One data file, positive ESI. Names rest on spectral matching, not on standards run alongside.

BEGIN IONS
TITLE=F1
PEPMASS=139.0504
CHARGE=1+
66.0337 7 C4H4N+
81.0450 8
93.0448 100 C5H5N2+
94.0498 11
95.0252 5
95.0601 24 C5H7N2+
96.0442 10
97.0399 4 C4H5N2O+
98.9749 3
120.0378 7
121.0400 64 C6H5N2O+
122.0449 5
137.0652 4
139.0496 16 C6H7N2O2+ (precursor)
END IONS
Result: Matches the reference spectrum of Urocanic acid. Formula C6H6N2O2, ion [M+H]+, structure O=C(O)C=Cc1c[nH]cn1. No standard was run, so an isomer is possible. (Organoheterocyclic compounds / Azoles). Eluted at 0.4 min.

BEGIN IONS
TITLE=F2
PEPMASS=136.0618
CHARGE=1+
92.0243 21 C4H2N3+
93.0447 40
94.0390 8
95.0608 6
109.0502 7 C4H5N4+
119.0353 100 C5H3N4+
120.0378 5
121.0394 27
136.0618 67 C5H6N5+ (precursor)
END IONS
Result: Ion formula C5H6N5+; adduct and structure open. Estimated probability 1.00. Eluted at 0.4 min.

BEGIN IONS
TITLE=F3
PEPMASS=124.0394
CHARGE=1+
78.0338 49 C5H4N+
79.0408 9
80.0498 65 C5H6N+
81.0532 5
84.9606 2
96.0444 35 C5H6NO+
97.0482 3
122.0224 3
124.0393 100 C6H6NO2+ (precursor)
END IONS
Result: [M+H]+ of nicotinic acid (C6H5NO2); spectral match. O=C(O)c1cccnc1 The isomer Isonicotinic acid (O=C(O)c1ccncc1) fits about as well. Eluted at 0.4 min.

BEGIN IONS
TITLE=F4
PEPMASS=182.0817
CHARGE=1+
77.0390 3 C6H5+ phenyl
91.0544 100 C7H7+ benzyl/tropylium
92.0582 9
95.0490 43 C6H7O+ (piece *c1ccc(O)cc1)
96.0470 4
97.9689 3
103.0546 5 C8H7+
105.0447 12
107.0490 19 C7H7O+ hydroxybenzyl
109.0648 5 C7H9O+ (piece *Cc1ccc(O)cc1)
113.9635 3
118.0648 7 C8H8N+
119.0492 58 C8H7O+
120.0516 5
123.0439 42 C7H7O2+
124.0472 5
136.0758 67 C8H10NO+ tyrosine immonium
137.0784 6
147.0441 7 C9H7O2+
END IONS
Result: Level 2: Tyrosine | C9H11NO3 | [M+H]+ | NC(Cc1ccc(O)cc1)C(=O)O Stereochemistry is not determined. Eluted at 0.6 min.

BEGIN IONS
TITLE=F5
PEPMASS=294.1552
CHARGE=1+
84.0811 11 C5H10N+
86.0957 24 C5H12N+
87.0317 10
98.0976 11
110.0720 9
127.0481 10
128.1069 20 C7H14NO+
138.0550 9 C7H8NO2+
144.0620 7
161.0671 26
164.1038 7
170.1162 7
201.0164 14
212.1285 24 C11H18NO3+
219.0277 12
230.1396 100 C11H20NO4+
231.1439 13
248.1451 11
249.0095 7
258.1345 27 C12H20NO5+
276.1439 29 C12H22NO6+
277.1149 7
END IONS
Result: Ion formula C12H24NO7+; adduct and structure open. Estimated probability 1.00. Eluted at 0.7 min.

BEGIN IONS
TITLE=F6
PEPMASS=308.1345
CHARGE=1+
84.0440 6 C4H6NO+
96.0445 15 C5H6NO+
97.0281 3
109.0285 3
126.0548 31 C6H8NO2+
127.0429 6
138.0548 100 C7H8NO2+
139.0572 7
144.0661 44 C6H10NO3+
145.0705 3
168.0676 5
186.0777 4
219.0303 4
235.0009 3
267.0039 5
END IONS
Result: Ion C12H22NO8+, likely [M+H]+ of C12H21NO8; structure open. Class: Organooxygen compounds. Estimated probability 0.96. Eluted at 0.8 min.
Ranked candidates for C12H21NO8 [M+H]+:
COC1OC(CO)C(O)C(OC(C)C(=O)O)C1NC(C)=O: 47%
something else: 53%

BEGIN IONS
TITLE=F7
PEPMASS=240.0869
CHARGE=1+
84.0812 6 C5H10N+
94.0286 22 C5H4NO+
101.0592 8 C5H9O2+
108.0454 5 C6H6NO+
112.0383 76
116.0712 7 C5H10NO2+
122.0240 31 C6H4NO2+
122.0617 6
123.0686 6
137.0734 5
138.0527 6
140.0338 100 C6H6NO3+
143.0018 7
144.0665 6 C6H10NO3+
150.0560 15 C8H8NO2+
152.0730 7
164.0712 7 C9H10NO2+
166.0906 6
178.1027 5
180.1044 10
196.0965 22 C10H14NO3+
219.0288 7
END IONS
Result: Ion C11H14NO5+, likely [M+H]+ of C11H13NO5; structure open. Class: Pyridines and derivatives. Estimated probability 0.93. Eluted at 0.8 min.

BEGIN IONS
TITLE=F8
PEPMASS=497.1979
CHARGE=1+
84.0461 4
96.0449 6
126.0560 35 C6H8NO2+
127.0582 6
138.0550 100 C7H8NO2+
139.0572 8
144.0650 18 C6H10NO3+
168.0663 35 C8H10NO3+
169.0648 6
186.0758 28 C8H12NO4+
204.0862 41 C8H14NO5+ HexNAc oxonium
205.0901 7
276.1060 8
END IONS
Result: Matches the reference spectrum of (NAG)(NAM)-None. Formula C19H32N2O13, ion [M+H]+, structure CC(=O)NC1C(OC2C(CO)OC(O)C(NC(C)=O)C2OC(C)C(=O)O)OC(CO)C(O)C1O. Eluted at 0.9 min.

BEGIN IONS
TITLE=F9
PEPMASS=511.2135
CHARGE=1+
96.0459 3
126.0555 30 C6H8NO2+
127.0405 4
138.0553 100 C7H8NO2+
139.0581 10
144.0666 22 C6H10NO3+
168.0655 21 C8H10NO3+
169.0699 5
186.0760 23 C8H12NO4+
187.0792 3
204.0871 34 C8H14NO5+
205.0912 4
276.1049 4
END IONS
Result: Ion formula C20H35N2O13+; adduct and structure open. Class: Organooxygen compounds. Estimated probability 1.00. Eluted at 1.3 min.

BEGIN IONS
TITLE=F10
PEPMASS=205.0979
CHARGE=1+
91.0533 7
115.0536 20 C9H7+
116.0573 5
117.0588 9
118.0653 86 C8H8N+ (piece *c1c[nH]c2ccccc12)
119.0680 8
130.0649 17 C9H8N+ indolylmethyl (quinolinium)
132.0813 23 C9H10N+ (piece *Cc1c[nH]c2ccccc12)
142.0650 19 C10H8N+
143.0728 41 C10H9N+•
144.0802 42 C10H10N+
146.0603 100 C9H8NO+
147.0641 10
155.0607 7
156.9772 5
159.0920 16 C10H11N2+ tryptophan immonium
170.0611 18 C11H8NO+
174.9848 13
184.9691 5
188.0711 19 C11H10NO2+
END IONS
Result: [M+H]+ of Tryptophan (C11H12N2O2); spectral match. C(c1c[nH]c2ccccc12)C(N)C(=O)O A positional isomer or stereoisomer could give the same spectrum. (Organoheterocyclic compounds / Indoles and derivatives). Eluted at 2.4 min.

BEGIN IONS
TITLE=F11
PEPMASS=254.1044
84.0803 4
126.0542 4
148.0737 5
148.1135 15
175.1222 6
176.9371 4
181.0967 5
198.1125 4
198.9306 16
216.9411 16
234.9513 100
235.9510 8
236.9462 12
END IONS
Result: Unassigned. Eluted at 2.4 min.

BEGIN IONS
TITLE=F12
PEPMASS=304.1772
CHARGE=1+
84.0804 5 C5H10N+
86.0958 9 C5H12N+
98.0590 14
99.0643 6
100.0758 5 C5H10NO+
102.0922 5 C5H12NO+
120.0801 17 C8H10N+
130.0664 5
150.0653 5
172.1098 6
175.0869 14 C10H11N2O+
200.1085 20
202.0963 8
204.1146 6
217.1346 57 C13H17N2O+
218.1358 7
245.0918 6
245.1284 100 C14H17N2O2+
246.1314 15
247.1195 5 C12H15N4O2+
287.1497 8 C15H19N4O2+
304.1767 25 C15H22N5O2+ (precursor)
END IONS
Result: Ion C15H22N5O2+, likely [M+H]+ of C15H21N5O2; structure open. Class: Carboxylic acids and derivatives. Estimated probability 0.95. Eluted at 2.7 min.
Ranked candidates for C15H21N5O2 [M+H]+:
N=C(N)NCCCC1NC(=O)C(Cc2ccccc2)NC1=O: 60%
something else: 40%

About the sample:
Species: Mus musculus
Mass spectrometer: maXis
Study design: Mouse samples analysed by C18 reversed-phase LC-MS/MS in 96-well plate format as part of a SEED project.
Preparation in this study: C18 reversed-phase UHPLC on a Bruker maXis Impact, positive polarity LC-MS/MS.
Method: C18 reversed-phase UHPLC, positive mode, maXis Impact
Project: SEED - select analysis files
